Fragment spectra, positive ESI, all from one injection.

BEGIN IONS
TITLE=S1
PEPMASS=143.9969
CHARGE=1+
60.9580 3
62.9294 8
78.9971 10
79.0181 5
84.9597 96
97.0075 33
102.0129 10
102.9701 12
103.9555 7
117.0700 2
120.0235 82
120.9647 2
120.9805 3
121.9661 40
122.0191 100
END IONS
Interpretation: Unassigned. RT = 3.2 min

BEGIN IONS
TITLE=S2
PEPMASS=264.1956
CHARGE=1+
55.0547 11 C4H7+
73.9756 6
82.9328 7
83.0492 7 C5H7O+ (loss of C11H19NO)
93.0702 6 C7H9+ (loss of C9H17NO2)
95.8836 5
101.0597 14 C5H9O2+ (loss of C11H17N)
141.0074 5
164.1430 49 C11H18N+ (loss of C5H8O2)
247.0746 25
264.1957 100 C16H26NO2+ (precursor)
END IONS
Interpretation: The ion is C16H26NO2+. RT = 3.2 min

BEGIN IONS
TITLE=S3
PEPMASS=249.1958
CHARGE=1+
62.0138 3
93.9522 3
148.1125 6 C10H14N+ (loss of C5H11NO)
162.1283 4 C11H16N+ (loss of C4H9NO)
190.1586 17 C13H20N+ (loss of C2H5NO)
197.1522 5
220.9890 5
249.1962 100 C15H25N2O+ (precursor)
END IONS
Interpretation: C15H25N2O+; most likely C15H24N2O as [M+H]+. No structure assigned. RT = 8.7 min.
Chance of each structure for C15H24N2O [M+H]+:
  Matrine, O=C1CCCC2C3CCCN4CCCC(CN12)C34 0.29
  CC(=O)NC1(C)C2CCC3(C)N=C(C)C1CC3C2 0.04
  other 0.67

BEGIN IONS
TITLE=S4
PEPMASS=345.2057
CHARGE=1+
50.9539 5
85.0648 100 C5H9O+
117.8776 9
215.9679 8
288.6850 8
298.1471 8
299.2002 10 C20H27O2+ (loss of CH2O2)
345.2028 14 C21H29O4+ (precursor)
END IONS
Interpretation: The ion is C21H29O4+. RT = 4.4 min.
Chance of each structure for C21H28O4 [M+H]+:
  Cc1c(C(O)C2CCCCC2)oc2ccc(OCC3CCCO3)cc12 0.11
  other 0.89

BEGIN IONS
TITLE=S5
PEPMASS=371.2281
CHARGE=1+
70.0654 6
89.0597 100 C4H9O2+
133.0860 44 C6H13O3+
177.1115 10 C8H17O4+ (loss of C8H18O5)
END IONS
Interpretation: C16H34O9, seen as [M+H]+; assigned to Octaethylene glycol, OCCOCCOCCOCCOCCOCCOCCOCCO. Class: Organooxygen compounds. RT = 2.5 min.
Chance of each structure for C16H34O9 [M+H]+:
  Octaethylene glycol, OCCOCCOCCOCCOCCOCCOCCOCCO 0.92
  other 0.08

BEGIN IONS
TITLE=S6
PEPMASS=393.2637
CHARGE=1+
76.9242 4
81.0700 8 C6H9+
91.9138 5
98.9404 6
107.0853 11 C8H11+
119.0849 8 C9H11+
133.1011 10 C10H13+
201.1267 7 C14H17O+ (loss of C9H20O4)
295.2025 7
311.2359 8 C22H31O+ (loss of CH6O4)
375.2496 5
393.2641 100 C23H37O5+ (precursor)
END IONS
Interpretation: Best ion formula, uncertain: C23H37O5+. RT = 3.1 min

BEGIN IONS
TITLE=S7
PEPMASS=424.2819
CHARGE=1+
74.0500 3
81.0699 5 C6H9+
84.0809 5 C5H10N+
95.0856 7 C7H11+
109.1007 6 C8H13+
133.1006 4
187.1492 4
252.2682 100 C17H34N+ (loss of C3H9O6P)
253.2703 7
254.1112 4
270.2789 38 C17H36NO+ (loss of C3H7O5P)
363.8003 4
406.2715 18 C20H41NO5P+ (loss of H2O)
424.2807 6 C20H43NO6P+ (precursor)
END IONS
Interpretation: C20H43NO6P+; most likely C20H42NO6P as [M+H]+. No structure assigned. Class: Glycerophospholipids. RT = 6.1 min

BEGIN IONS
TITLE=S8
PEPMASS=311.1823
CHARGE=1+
102.8988 4
263.1611 5 C14H24NaO3+ (loss of CH4O2)
293.1717 11 C15H26NaO4+ (loss of H2O)
311.1834 100 C15H28NaO5+ (precursor)
END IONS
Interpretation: The ion is C15H28NaO5+. RT = 2.6 min

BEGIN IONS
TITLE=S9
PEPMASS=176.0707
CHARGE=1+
130.0650 100 C9H8N+ (loss of CH2O2)
131.0683 3
176.0701 14 C10H10NO2+ (precursor)
END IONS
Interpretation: C10H10NO2+; most likely C10H9NO2 as [M+H]+. No structure assigned. RT = 3.2 min.
Chance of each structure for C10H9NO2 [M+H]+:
  Indole-3-acetic acid, O=C(O)Cc1c[nH]c2ccccc12 0.32
  other 0.68

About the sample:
Species: Rattus
Acquired on: Q Exactive
Preparation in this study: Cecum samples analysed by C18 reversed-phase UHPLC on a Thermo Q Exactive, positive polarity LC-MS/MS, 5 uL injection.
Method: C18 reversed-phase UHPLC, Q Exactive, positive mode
Material: cecum
Title: SEED - Rat Cecum
Keywords: SEED, CMI, rat, cecum
